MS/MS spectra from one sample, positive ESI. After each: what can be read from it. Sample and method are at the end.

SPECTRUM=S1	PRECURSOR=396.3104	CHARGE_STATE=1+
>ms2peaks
85.0289(999) (C4H5O2+)
396.3093(170) (C23H42NO4+ precursor)
60.0815(132) (C3H10N+)
184.0731(84)
69.0706(69) (C5H9+)
70.0658(40) (C4H8N+)
95.0858(35)
144.1018(35)
97.1016(34)
83.0862(34)
81.0704(27)
55.0550(21)
109.1014(19)
67.0549(17)
217.1952(17)
133.1013(17)
147.1168(15)
137.1328(14)
121.1020(13)
135.1167(12)
86.0969(12)
343.1939(12)
161.1327(11)
119.0859(11)
175.1485(11)
-> Composition C23H42NO4+; not identified further. (p = 1.00). Retention time: 890 s.

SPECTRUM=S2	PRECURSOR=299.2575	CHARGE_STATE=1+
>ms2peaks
57.0706(999) (C4H9+)
71.0861(803) (C5H11+)
299.2579(783) (C18H35O3+ precursor)
95.0859(644) (C7H11+)
85.1017(491) (C6H13+)
81.0704(438) (C6H9+)
69.0705(396) (C5H9+)
57.0342(391) (C3H5O+)
83.0861(298) (C6H11+)
109.1015(298) (C8H13+)
243.2318(185) (C15H31O2+ (C3H4O lost))
97.1016(182) (C7H13+)
67.0549(178) (C5H7+)
123.1170(167) (C9H15+)
111.1172(139) (C8H15+)
55.0550(95) (C4H7+)
137.1326(81) (C10H17+)
103.0758(73) (C5H11O2+)
89.0602(65)
125.1325(37)
151.1480(36)
117.0911(27)
85.0653(22)
184.0733(19)
99.0808(18)
99.1171(17)
101.0600(16)
149.1330(15)
225.2217(14)
135.1169(14)
104.1073(14)
201.1851(13)
97.0652(13)
187.1693(12)
223.2051(12)
153.1276(12)
-> Composition C18H35O3+; not identified further. (p = 1.00). Retention time: 901 s.

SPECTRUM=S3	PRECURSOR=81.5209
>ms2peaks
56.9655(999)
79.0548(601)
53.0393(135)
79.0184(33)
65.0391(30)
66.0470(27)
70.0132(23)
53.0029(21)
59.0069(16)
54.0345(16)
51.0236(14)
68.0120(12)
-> Unknown. Retention time: 900 s.

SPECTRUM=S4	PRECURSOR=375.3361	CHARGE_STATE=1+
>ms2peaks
358.3105(999) (C24H40NO+ (NH3 lost))
375.3367(536) (C24H43N2O+ precursor)
72.0814(356) (C4H10N+)
304.2640(82) (C20H34NO+ (C4H9N lost))
184.0735(76)
340.3001(65) (C24H38N+ (H2O + NH3 lost))
357.3271(61) (C24H41N2+ (H2O lost))
316.2619(43)
70.0658(33)
304.2976(30)
306.2779(27)
86.0972(26)
268.8076(21)
273.9088(20)
61.0555(19)
89.9831(17)
-> Likely formula C24H42N2O ([M+H]+, ion C24H43N2O+). (p = 0.76). Retention time: 902 s.

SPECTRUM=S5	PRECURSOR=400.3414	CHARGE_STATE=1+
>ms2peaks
240.2685(999) (C16H34N+)
95.0496(539) (C6H7O+)
400.3424(453) (C23H46NO4+ precursor)
364.3202(341)
116.0710(299) (C5H10NO2+)
382.3291(261)
334.3100(189)
184.0734(179)
125.0601(117) (C7H9O2+)
107.0497(105) (C7H7O+)
134.0816(101) (C5H12NO3+)
266.2834(59)
92.0368(55)
69.0706(54) (C5H9+)
95.0860(53) (C7H11+)
71.0862(51) (C5H11+)
81.0706(45) (C6H9+)
346.3101(43)
145.1015(38)
124.0757(38)
83.0860(38)
67.0550(36)
131.0853(33)
74.0609(31)
97.1018(29)
97.0658(28)
111.0439(26)
75.8797(25)
-> Composition C23H46NO4+; not identified further. (p = 0.99). Retention time: 902 s.

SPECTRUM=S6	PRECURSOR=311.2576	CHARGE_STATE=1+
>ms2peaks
69.0705(999) (C5H9+)
81.0705(792) (C6H9+)
83.0861(787) (C6H11+)
95.0860(758) (C7H11+)
311.2580(685) (C19H35O3+ precursor)
97.1016(587) (C7H13+)
57.0343(466) (C3H5O+)
121.1014(447) (C9H13+)
67.0549(436) (C5H7+)
135.1169(432) (C10H15+)
57.0707(422) (C4H9+)
55.0550(419) (C4H7+)
93.0703(312) (C7H9+)
109.1016(282) (C8H13+)
107.0861(262) (C8H11+)
149.1326(194) (C11H17+)
71.0862(189) (C5H11+)
123.1171(160) (C9H15+)
111.1174(154) (C8H15+)
97.0652(139) (C6H9O+)
79.0548(124) (C6H7+)
85.1018(111) (C6H13+)
111.0808(111) (C7H11O+)
163.1484(110) (C12H19+)
125.0964(86) (C8H13O+)
137.1328(76) (C10H17+)
177.1642(66) (C13H21+)
139.1117(65) (C9H15O+)
237.2210(57)
153.1277(45) (C10H17O+)
85.0652(45) (C5H9O+)
294.3141(40)
219.2109(38)
113.0968(32)
71.0498(31)
151.8176(30)
-> Composition C19H35O3+; not identified further. May be an in-source fragment. (p = 1.00). Retention time: 891 s.

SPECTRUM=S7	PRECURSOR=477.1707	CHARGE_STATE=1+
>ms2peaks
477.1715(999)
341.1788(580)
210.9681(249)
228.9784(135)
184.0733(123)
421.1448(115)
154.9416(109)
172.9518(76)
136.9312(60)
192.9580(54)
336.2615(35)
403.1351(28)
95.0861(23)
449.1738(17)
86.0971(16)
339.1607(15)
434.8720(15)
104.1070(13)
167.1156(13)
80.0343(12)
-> No annotation. Retention time: 895 s.

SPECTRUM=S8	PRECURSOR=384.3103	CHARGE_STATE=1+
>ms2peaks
85.0289(999) (C4H5O2+)
384.3107(186) (C22H42NO4+ precursor)
60.0815(138) (C3H10N+)
205.1951(23)
144.1019(22)
69.0706(20)
83.0860(18)
57.0706(17)
325.2371(17)
135.1169(16)
223.2053(14)
81.0703(13)
149.1326(12)
95.0860(12)
97.1014(12)
157.0496(11)
121.1012(11)
-> Level 3: CAR 15:1 | C22H41NO4 | [M+H]+. Retention time: 902 s.

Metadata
Organism: Caenorhabditis elegans
Mass spectrometer: Q Exactive HF
Run details: genotype: wild type (N2); method: MS2 acquisition: top5; material: worm body (endo-metabolome)
Project: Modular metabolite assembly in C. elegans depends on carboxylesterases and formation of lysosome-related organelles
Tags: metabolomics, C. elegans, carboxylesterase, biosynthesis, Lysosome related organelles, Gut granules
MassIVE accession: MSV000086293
